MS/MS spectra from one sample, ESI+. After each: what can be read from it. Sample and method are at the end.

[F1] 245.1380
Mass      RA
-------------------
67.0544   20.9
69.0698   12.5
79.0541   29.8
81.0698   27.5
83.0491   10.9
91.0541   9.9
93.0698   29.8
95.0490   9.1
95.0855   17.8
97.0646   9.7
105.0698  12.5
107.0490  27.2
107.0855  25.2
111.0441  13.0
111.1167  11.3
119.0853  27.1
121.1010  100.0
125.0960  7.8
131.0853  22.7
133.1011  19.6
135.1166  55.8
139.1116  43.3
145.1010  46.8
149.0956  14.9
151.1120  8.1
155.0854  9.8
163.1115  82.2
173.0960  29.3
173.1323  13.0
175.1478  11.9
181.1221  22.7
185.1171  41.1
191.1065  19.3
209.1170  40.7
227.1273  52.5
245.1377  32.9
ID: The ion is C12H21O5+. Elutes at 9.4 min.
Fragment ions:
- m/z 67.0544 C5H7+ (C7H14O5 lost)
- m/z 69.0698 C5H9+ (C7H12O5 lost)
- m/z 79.0541 C6H7+ (C6H14O5 lost)
- m/z 81.0698 C6H9+ (C6H12O5 lost)
- m/z 83.0491 C5H7O+ (C7H14O4 lost)
- m/z 91.0541 C7H7+ (C5H14O5 lost)
- m/z 93.0698 C7H9+ (C5H12O5 lost)
- m/z 95.0490 C6H7O+ (C6H14O4 lost)
- m/z 95.0855 C7H11+ (C5H10O5 lost)
- m/z 97.0646 C6H9O+ (C6H12O4 lost)
- m/z 105.0698 C8H9+ (C4H12O5 lost)
- m/z 107.0490 C7H7O+ (C5H14O4 lost)
- m/z 107.0855 C8H11+ (C4H10O5 lost)
- m/z 111.0441 C6H7O2+ (C6H14O3 lost)
- m/z 111.1167 C8H15+ (C4H6O5 lost)
- m/z 119.0853 C9H11+ (C3H10O5 lost)
- m/z 121.1010 C9H13+ (C3H8O5 lost)
- m/z 125.0960 C8H13O+ (C4H8O4 lost)
- m/z 131.0853 C10H11+ (C2H10O5 lost)
- m/z 133.1011 C10H13+ (C2H8O5 lost)
- m/z 135.1166 C10H15+ (C2H6O5 lost)
- m/z 139.1116 C9H15O+ (C3H6O4 lost)
- m/z 145.1010 C11H13+ (CH8O5 lost)
- m/z 149.0956 C10H13O+ (C2H8O4 lost)
- m/z 151.1120 C10H15O+ (C2H6O4 lost)
- m/z 155.0854 C12H11+ (H10O5 lost)
- m/z 163.1115 C11H15O+ (CH6O4 lost)
- m/z 173.0960 C12H13O+ (H8O4 lost)
- m/z 181.1221 C11H17O2+ (CH2O2 + H2O lost)
- m/z 185.1171 C10H17O3+ (C2H4O2 lost)
- m/z 191.1065 C12H15O2+ (3 H2O lost)
- m/z 209.1170 C12H17O3+ (2 H2O lost)
- m/z 227.1273 C12H19O4+ (H2O lost)
- m/z 245.1377 C12H21O5+ (precursor)

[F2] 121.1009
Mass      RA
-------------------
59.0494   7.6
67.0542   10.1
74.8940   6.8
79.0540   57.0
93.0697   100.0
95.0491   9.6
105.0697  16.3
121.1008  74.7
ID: The ion is C9H13+. Elutes at 9.4 min.
Fragment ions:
- m/z 67.0542 C5H7+ (C4H6 lost)
- m/z 79.0540 C6H7+ (C3H6 lost)
- m/z 93.0697 C7H9+ (C2H4 lost)
- m/z 105.0697 C8H9+ (CH4 lost)
- m/z 121.1008 C9H13+ (precursor)

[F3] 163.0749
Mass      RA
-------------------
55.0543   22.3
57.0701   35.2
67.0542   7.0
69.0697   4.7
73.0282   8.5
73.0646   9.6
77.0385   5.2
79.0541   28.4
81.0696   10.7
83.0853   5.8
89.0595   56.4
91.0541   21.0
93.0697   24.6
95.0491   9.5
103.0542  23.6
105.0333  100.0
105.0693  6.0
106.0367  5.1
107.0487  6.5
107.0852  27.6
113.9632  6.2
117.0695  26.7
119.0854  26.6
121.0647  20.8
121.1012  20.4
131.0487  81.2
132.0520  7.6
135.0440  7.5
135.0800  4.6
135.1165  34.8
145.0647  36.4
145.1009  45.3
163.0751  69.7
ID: The ion is C10H11O2+. Elutes at 9.4 min.
Fragment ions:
- m/z 55.0543 C4H7+ (C6H4O2 lost)
- m/z 67.0542 C5H7+ (C5H4O2 lost)
- m/z 73.0282 C3H5O2+ (C7H6 lost)
- m/z 77.0385 C6H5+ (C4H6O2 lost)
- m/z 79.0541 C6H7+ (C4H4O2 lost)
- m/z 81.0696 C6H9+ (C4H2O2 lost)
- m/z 91.0541 C7H7+ (C3H4O2 lost)
- m/z 93.0697 C7H9+ (C3H2O2 lost)
- m/z 95.0491 C6H7O+ (C4H4O lost)
- m/z 103.0542 C8H7+ (C2H4O2 lost)
- m/z 105.0333 C7H5O+ (C3H6O lost)
- m/z 105.0693 C8H9+ (C2H2O2 lost)
- m/z 107.0487 C7H7O+ (C3H4O lost)
- m/z 107.0852 C8H11+ (C2O2 lost)
- m/z 117.0695 C9H9+ (CH2O2 lost)
- m/z 119.0854 C9H11+ (CO2 lost)
- m/z 121.0647 C8H9O+ (C2H2O lost)
- m/z 131.0487 C9H7O+ (CH4O lost)
- m/z 135.0440 C8H7O2+ (C2H4 lost)
- m/z 135.0800 C9H11O+ (CO lost)
- m/z 145.0647 C10H9O+ (H2O lost)
- m/z 163.0751 C10H11O2+ (precursor)

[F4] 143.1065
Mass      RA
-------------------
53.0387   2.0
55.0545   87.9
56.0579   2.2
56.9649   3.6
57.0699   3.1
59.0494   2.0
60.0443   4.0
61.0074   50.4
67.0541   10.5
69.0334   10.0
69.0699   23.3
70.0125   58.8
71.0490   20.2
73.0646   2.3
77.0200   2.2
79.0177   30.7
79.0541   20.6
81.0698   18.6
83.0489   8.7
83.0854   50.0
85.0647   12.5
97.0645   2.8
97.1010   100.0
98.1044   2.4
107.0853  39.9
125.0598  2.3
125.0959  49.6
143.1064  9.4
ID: Likely formula C8H14O2 ([M+H]+, ion C8H15O2+). Elutes at 9.4 min.
Fragment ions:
- m/z 55.0545 C4H7+ (C4H8O2 lost)
- m/z 67.0541 C5H7+ (C3H8O2 lost)
- m/z 69.0334 C4H5O+ (C4H10O lost)
- m/z 69.0699 C5H9+ (C3H6O2 lost)
- m/z 71.0490 C4H7O+ (C4H8O lost)
- m/z 79.0541 C6H7+ (C2H8O2 lost)
- m/z 81.0698 C6H9+ (C2H6O2 lost)
- m/z 83.0489 C5H7O+ (C3H8O lost)
- m/z 83.0854 C6H11+ (C2H4O2 lost)
- m/z 85.0647 C5H9O+ (C3H6O lost)
- m/z 97.1010 C7H13+ (CH2O2 lost)
- m/z 107.0853 C8H11+ (2 H2O lost)
- m/z 125.0959 C8H13O+ (H2O lost)
- m/z 143.1064 C8H15O2+ (precursor)
Structure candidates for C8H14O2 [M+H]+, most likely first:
- Cyclohexyl acetate, CC(=O)OC1CCCCC1, p=0.06
- CCCC1CCCC(=O)O1, p=0.04
- other, p=0.90

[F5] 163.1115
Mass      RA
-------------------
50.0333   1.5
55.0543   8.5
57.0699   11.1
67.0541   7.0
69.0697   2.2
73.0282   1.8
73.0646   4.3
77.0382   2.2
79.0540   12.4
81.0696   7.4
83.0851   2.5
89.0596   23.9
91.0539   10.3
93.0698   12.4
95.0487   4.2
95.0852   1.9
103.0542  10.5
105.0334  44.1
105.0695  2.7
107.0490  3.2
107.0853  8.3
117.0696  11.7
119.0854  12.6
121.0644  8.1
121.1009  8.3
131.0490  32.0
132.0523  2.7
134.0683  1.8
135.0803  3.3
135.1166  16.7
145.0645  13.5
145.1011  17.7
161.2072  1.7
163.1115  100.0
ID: The ion is C11H15O+. Elutes at 9.4 min.
Fragment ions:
- m/z 55.0543 C4H7+ (C7H8O lost)
- m/z 57.0699 C4H9+ (C7H6O lost)
- m/z 67.0541 C5H7+ (C6H8O lost)
- m/z 69.0697 C5H9+ (C6H6O lost)
- m/z 73.0646 C4H9O+ (C7H6 lost)
- m/z 77.0382 C6H5+ (C5H10O lost)
- m/z 79.0540 C6H7+ (C5H8O lost)
- m/z 81.0696 C6H9+ (C5H6O lost)
- m/z 83.0851 C6H11+ (C5H4O lost)
- m/z 91.0539 C7H7+ (C4H8O lost)
- m/z 93.0698 C7H9+ (C4H6O lost)
- m/z 95.0487 C6H7O+ (C5H8 lost)
- m/z 95.0852 C7H11+ (C4H4O lost)
- m/z 103.0542 C8H7+ (C3H8O lost)
- m/z 105.0334 C7H5O+ (C4H10 lost)
- m/z 105.0695 C8H9+ (C3H6O lost)
- m/z 107.0490 C7H7O+ (C4H8 lost)
- m/z 107.0853 C8H11+ (C3H4O lost)
- m/z 117.0696 C9H9+ (C2H6O lost)
- m/z 119.0854 C9H11+ (C2H4O lost)
- m/z 121.0644 C8H9O+ (C3H6 lost)
- m/z 121.1009 C9H13+ (C2H2O lost)
- m/z 135.0803 C9H11O+ (C2H4 lost)
- m/z 135.1166 C10H15+ (CO lost)
- m/z 145.1011 C11H13+ (H2O lost)
- m/z 163.1115 C11H15O+ (precursor)

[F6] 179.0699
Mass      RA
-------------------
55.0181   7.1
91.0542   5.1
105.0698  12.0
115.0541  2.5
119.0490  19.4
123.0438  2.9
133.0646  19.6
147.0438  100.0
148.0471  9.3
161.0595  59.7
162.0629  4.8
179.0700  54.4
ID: Level 2: Coniferyl aldehyde | C10H10O3 | [M+H]+ | c1(O)ccc(C=CC=O)cc1OC. Belongs to Phenols. Elutes at 9.4 min.
Fragment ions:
- m/z 55.0181 C3H3O+ (C7H8O2 lost)
- m/z 91.0542 C7H7+ benzyl/tropylium
- m/z 105.0698 C8H9+ (C2H2O3 lost)
- m/z 115.0541 C9H7+ (CH2O2 + H2O lost)
- m/z 119.0490 C8H7O+ (C2H4O2 lost)
- m/z 123.0438 C7H7O2+ (piece *c1ccc(O)c(OC)c1)
- m/z 133.0646 C9H9O+ (CH2O2 lost)
- m/z 147.0438 C9H7O2+ coumaroyl acylium
- m/z 161.0595 C10H9O2+ (H2O lost)
- m/z 179.0700 C10H11O3+ (precursor)

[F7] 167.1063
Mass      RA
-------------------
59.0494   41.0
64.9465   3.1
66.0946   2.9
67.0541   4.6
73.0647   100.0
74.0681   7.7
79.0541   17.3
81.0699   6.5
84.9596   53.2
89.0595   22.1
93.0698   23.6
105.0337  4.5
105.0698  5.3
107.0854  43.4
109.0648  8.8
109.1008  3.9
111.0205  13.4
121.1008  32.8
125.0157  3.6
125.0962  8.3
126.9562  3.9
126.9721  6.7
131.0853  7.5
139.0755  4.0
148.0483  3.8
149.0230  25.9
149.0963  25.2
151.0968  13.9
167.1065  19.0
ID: The ion is C10H15O2+. Elutes at 9.4 min.
Fragment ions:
- m/z 59.0494 C3H7O+ (C7H8O lost)
- m/z 67.0541 C5H7+ (C5H8O2 lost)
- m/z 73.0647 C4H9O+ (C6H6O lost)
- m/z 79.0541 C6H7+ (C4H8O2 lost)
- m/z 81.0699 C6H9+ (C4H6O2 lost)
- m/z 93.0698 C7H9+ (C3H6O2 lost)
- m/z 105.0337 C7H5O+ (C3H10O lost)
- m/z 105.0698 C8H9+ (C2H6O2 lost)
- m/z 107.0854 C8H11+ (C2H4O2 lost)
- m/z 109.0648 C7H9O+ (C3H6O lost)
- m/z 121.1008 C9H13+ (CH2O2 lost)
- m/z 125.0962 C8H13O+ (C2H2O lost)
- m/z 131.0853 C10H11+ (2 H2O lost)
- m/z 139.0755 C8H11O2+ (C2H4 lost)
- m/z 149.0963 C10H13O+ (H2O lost)
- m/z 167.1065 C10H15O2+ (precursor)

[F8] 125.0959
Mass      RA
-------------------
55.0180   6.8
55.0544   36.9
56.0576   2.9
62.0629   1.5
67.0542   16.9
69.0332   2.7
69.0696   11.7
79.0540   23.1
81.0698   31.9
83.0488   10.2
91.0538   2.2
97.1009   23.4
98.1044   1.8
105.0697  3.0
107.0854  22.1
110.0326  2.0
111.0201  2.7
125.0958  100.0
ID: The ion is C8H13O+. Elutes at 9.4 min.
Fragment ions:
- m/z 55.0180 C3H3O+ (C5H10 lost)
- m/z 55.0544 C4H7+ (C4H6O lost)
- m/z 67.0542 C5H7+ (C3H6O lost)
- m/z 69.0332 C4H5O+ (C4H8 lost)
- m/z 69.0696 C5H9+ (C3H4O lost)
- m/z 79.0540 C6H7+ (C2H6O lost)
- m/z 81.0698 C6H9+ (C2H4O lost)
- m/z 83.0488 C5H7O+ (C3H6 lost)
- m/z 91.0538 C7H7+ (CH6O lost)
- m/z 97.1009 C7H13+ (CO lost)
- m/z 107.0854 C8H11+ (H2O lost)
- m/z 125.0958 C8H13O+ (precursor)

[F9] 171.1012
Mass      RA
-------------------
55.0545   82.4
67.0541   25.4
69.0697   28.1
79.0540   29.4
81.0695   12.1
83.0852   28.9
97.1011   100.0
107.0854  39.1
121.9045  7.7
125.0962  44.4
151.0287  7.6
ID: The ion is C9H15O3+. Class: Lactones. Elutes at 9.4 min.
Fragment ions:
- m/z 55.0545 C4H7+ (C5H8O3 lost)
- m/z 67.0541 C5H7+ (C4H8O3 lost)
- m/z 69.0697 C5H9+ (C4H6O3 lost)
- m/z 79.0540 C6H7+ (C3H8O3 lost)
- m/z 81.0695 C6H9+ (C3H6O3 lost)
- m/z 83.0852 C6H11+ (C3H4O3 lost)
- m/z 97.1011 C7H13+ (C2H2O3 lost)
- m/z 107.0854 C8H11+ (CH2O2 + H2O lost)
- m/z 125.0962 C8H13O+ (CH2O2 lost)

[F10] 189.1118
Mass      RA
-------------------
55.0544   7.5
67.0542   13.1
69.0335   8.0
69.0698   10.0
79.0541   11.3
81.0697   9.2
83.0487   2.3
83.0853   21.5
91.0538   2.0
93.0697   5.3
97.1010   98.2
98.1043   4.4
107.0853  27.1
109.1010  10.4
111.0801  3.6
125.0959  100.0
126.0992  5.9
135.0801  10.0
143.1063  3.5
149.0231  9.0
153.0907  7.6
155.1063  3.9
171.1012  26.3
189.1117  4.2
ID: Neutral formula C9H16O4 ([M+H]+); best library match Azelaic acid, SMILES O=C(O)CCCCCCCC(=O)O. Elutes at 9.5 min.
Fragment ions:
- m/z 55.0544 C4H7+ (C5H10O4 lost)
- m/z 67.0542 C5H7+ (C4H10O4 lost)
- m/z 69.0335 C4H5O+ (C5H12O3 lost)
- m/z 69.0698 C5H9+ (C4H8O4 lost)
- m/z 79.0541 C6H7+ (C3H10O4 lost)
- m/z 81.0697 C6H9+ (C3H8O4 lost)
- m/z 83.0487 C5H7O+ (C4H10O3 lost)
- m/z 83.0853 C6H11+ (C3H6O4 lost)
- m/z 91.0538 C7H7+ (C2H10O4 lost)
- m/z 93.0697 C7H9+ (C2H8O4 lost)
- m/z 97.1010 C7H13+ (C2H4O4 lost)
- m/z 107.0853 C8H11+ (CH6O4 lost)
- m/z 111.0801 C7H11O+ (C2H6O3 lost)
- m/z 125.0959 C8H13O+ (CH2O2 + H2O lost)
- m/z 135.0801 C9H11O+ (3 H2O lost)
- m/z 143.1063 C8H15O2+ (CH2O2 lost)
- m/z 153.0907 C9H13O2+ (2 H2O lost)
- m/z 171.1012 C9H15O3+ (H2O lost)
- m/z 189.1117 C9H17O4+ (precursor)

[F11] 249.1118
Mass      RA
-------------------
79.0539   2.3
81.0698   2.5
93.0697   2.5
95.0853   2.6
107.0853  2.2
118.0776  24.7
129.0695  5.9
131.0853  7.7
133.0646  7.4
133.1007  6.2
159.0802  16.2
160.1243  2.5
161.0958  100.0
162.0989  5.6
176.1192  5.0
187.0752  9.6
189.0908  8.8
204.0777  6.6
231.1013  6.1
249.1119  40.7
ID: The ion is C14H17O4+. Elutes at 9.5 min.
Fragment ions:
- m/z 118.0776 C9H10+•
- m/z 129.0695 C10H9+ (C4H8O4 lost)
- m/z 131.0853 C10H11+ (C4H6O4 lost)
- m/z 133.0646 C9H9O+ (C5H8O3 lost)
- m/z 133.1007 C10H13+ (C4H4O4 lost)
- m/z 159.0802 C11H11O+ (C3H6O3 lost)
- m/z 161.0958 C11H13O+ (C3H4O3 lost)
- m/z 187.0752 C12H11O2+ (C2H6O2 lost)
- m/z 189.0908 C12H13O2+ (C2H4O2 lost)
- m/z 231.1013 C14H15O3+ (H2O lost)
- m/z 249.1119 C14H17O4+ (precursor)

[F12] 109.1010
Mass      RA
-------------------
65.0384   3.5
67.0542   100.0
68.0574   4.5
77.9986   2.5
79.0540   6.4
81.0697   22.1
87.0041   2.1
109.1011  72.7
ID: The ion is C8H13+. Elutes at 9.5 min.
Fragment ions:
- m/z 67.0542 C5H7+ (C3H6 lost)
- m/z 79.0540 C6H7+ (C2H6 lost)
- m/z 81.0697 C6H9+ (C2H4 lost)
- m/z 109.1011 C8H13+ (precursor)

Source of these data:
The study covers: Bacteria, Fungi
Mass spectrometer: Q Exactive Plus
Preparation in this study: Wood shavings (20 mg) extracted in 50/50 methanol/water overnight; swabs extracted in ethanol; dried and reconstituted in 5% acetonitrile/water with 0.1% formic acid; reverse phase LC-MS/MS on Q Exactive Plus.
Extract: 50% methanol soak
Material: wood shavings extract
Method: reverse phase LC-MS/MS, Q Exactive Plus
Dataset: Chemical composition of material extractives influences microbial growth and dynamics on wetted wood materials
Tags: metabolomics, built environment, wood
